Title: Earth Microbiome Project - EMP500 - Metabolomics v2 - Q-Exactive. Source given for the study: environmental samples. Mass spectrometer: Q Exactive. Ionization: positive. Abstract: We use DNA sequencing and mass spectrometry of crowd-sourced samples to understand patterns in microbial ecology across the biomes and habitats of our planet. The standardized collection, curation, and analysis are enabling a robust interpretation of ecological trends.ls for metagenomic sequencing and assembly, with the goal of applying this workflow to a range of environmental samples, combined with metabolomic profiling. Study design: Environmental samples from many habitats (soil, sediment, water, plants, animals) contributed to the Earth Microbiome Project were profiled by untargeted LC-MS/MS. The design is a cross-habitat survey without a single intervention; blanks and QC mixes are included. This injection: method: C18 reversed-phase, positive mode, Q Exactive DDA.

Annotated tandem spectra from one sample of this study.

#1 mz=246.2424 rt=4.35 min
57.0703:3[C4H9+] 70.0654:4 88.0757:11 89.9325:2 95.0854:2[C7H11+] 102.0912:3 105.0699:8 106.0862:8 122.0959:5 187.0509:3 217.0724:4 228.2319:6[C14H30NO+] 229.0710:4 229.1952:2 246.2429:100[C14H32NO2+ precursor]
Assignment: Ion formula C14H32NO2+; adduct and structure open. Class: Fatty Acyls. (p = 1.00)

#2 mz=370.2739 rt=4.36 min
73.0650:6[C4H9O+] 80.0902:2 102.8727:3 110.0962:4[C7H12N+] 122.9595:2 125.0418:3 138.0810:3 149.9486:2 246.1852:22[C16H24NO+] 275.1512:2 352.2184:4 352.2634:40[C24H34NO+] 370.2735:100[C24H36NO2+ precursor]
Assignment: Ion formula C24H36NO2+; adduct and structure open. (p = 1.00)

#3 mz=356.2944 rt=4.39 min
67.0546:5[C5H7+] 81.0700:8[C6H9+] 84.0810:17[C5H10N+] 91.0542:7[C7H7+] 93.0701:5[C7H9+] 95.0855:6[C7H11+] 105.0377:3 105.0699:6[C8H9+] 107.0854:6[C8H11+] 117.0701:4 119.0854:9[C9H11+] 131.0856:5[C10H11+] 133.1006:6[C10H13+] 138.1271:3 145.1010:10[C11H13+] 147.1172:6[C11H15+] 159.1162:3 162.1279:7[C11H16N+] 163.1354:9 164.1433:11[C11H18N+] 176.1430:7[C12H18N+] 177.1512:32[C12H19N+•] 178.1589:5[C12H20N+] 190.1585:4[C13H20N+] 204.1752:7[C14H22N+] 243.1976:9 338.2841:100[C24H36N+] 356.2956:75[C24H38NO+ precursor]
Assignment: Ion formula C24H38NO+; adduct and structure open. (p = 1.00).
Possible structures for C24H37NO [M+H]+ (probability): 11% CC12CCC(N3CCCCC3)=CC1=CCC1C2CCC2(C)C(O)CCC12 | 9% CC12CCC(N3CCCC3)=CC1=CCC1C2CCC2(C)C1CCC2(C)O | 5% CC1C=C2CC(O)CCC2(C)C2CCC3(C)C(N4CCCC4)=CCC3C12 | 75% none of these

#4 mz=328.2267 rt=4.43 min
105.0697:2 186.1278:2 187.1352:5 200.1431:28[C14H18N+] 214.1589:6[C15H20N+] 215.1668:66[C15H21N+•] 260.1028:2 328.2266:100[C21H30NO2+ precursor]
Assignment: Ion formula C21H30NO2+; adduct and structure open. (p = 0.99)

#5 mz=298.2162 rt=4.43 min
158.0962:3 160.1116:2 184.1118:19[C13H14N+] 186.1272:6[C13H16N+] 196.1119:4[C14H14N+] 198.1273:4 204.1378:3 208.1124:4 209.1192:5 210.1273:7[C15H16N+] 211.1353:7 212.1432:8[C15H18N+] 214.1590:2 224.1433:24[C16H18N+] 226.1588:100[C16H20N+] 265.1822:9 280.2058:48[C20H26N+] 298.2165:55[C20H28NO+ precursor]
Assignment: Ion formula C20H28NO+; adduct and structure open. (p = 0.97)
